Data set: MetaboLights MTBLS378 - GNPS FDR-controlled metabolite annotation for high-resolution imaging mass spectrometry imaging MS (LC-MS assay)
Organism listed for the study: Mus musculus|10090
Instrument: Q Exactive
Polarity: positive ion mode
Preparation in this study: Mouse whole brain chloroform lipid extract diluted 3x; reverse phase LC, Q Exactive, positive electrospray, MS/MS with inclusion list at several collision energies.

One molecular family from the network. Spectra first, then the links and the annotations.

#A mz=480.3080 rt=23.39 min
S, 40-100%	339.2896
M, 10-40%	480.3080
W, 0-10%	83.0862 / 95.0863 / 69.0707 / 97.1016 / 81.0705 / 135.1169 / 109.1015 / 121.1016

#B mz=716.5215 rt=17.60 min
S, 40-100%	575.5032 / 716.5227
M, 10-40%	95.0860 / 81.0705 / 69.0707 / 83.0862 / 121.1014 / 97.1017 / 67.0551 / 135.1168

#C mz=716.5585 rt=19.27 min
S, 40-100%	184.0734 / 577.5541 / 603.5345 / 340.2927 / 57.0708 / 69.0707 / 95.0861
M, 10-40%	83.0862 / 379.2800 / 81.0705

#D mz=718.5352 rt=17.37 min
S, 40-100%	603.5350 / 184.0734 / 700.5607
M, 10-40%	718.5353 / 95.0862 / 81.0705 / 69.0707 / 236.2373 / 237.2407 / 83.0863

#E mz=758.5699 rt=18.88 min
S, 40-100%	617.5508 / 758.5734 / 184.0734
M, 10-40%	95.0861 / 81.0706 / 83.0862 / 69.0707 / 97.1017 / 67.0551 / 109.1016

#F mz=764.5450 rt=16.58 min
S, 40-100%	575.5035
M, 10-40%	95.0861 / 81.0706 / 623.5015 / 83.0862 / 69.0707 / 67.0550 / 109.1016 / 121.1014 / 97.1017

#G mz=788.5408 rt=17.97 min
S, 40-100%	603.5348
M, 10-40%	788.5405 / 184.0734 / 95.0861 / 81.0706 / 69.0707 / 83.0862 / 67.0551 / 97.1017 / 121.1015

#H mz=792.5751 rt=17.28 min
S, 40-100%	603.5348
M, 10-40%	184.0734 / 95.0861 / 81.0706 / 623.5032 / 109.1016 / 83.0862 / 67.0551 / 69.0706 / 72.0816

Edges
H = G +H4 (4.0344)
G = D +C3H2O2 (70.0056)
G = C +C2O3 (71.9822)
H = F +C2H4 (28.0302)
F = B +CH4O2 (48.0235)
E = B +C3H6 (42.0485)
B = A +C16H28O (236.2134)

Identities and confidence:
G: phosphatidylserine; PS 36:2; C42H78NO10P; [M+H]+.
H: Composition C42H83NO10P+; not identified further. Likely class: Glycerophospholipids.
D: Level 3: PC 31:1 | C39H76NO8P | [M+H]+.
C: Lipid: PC O-32:2 (C40H78NO7P, [M+H]+). Only the total of carbons and double bonds is known.
F: PG 34:2, C40H75O10P, [M+NH4]+; phosphatidylglycerol (or its isomer BMP) by its class-specific fragments. Only the total of carbons and double bonds is known.
B: Level 3: PE 34:2 | C39H74NO8P | [M+H]+.
E: Composition C42H81NO8P+; not identified further. Likely class: Glycerophospholipids.
A: [M+H]+ of LPE 18:1, C23H46NO7P (rule-based lipid annotation).
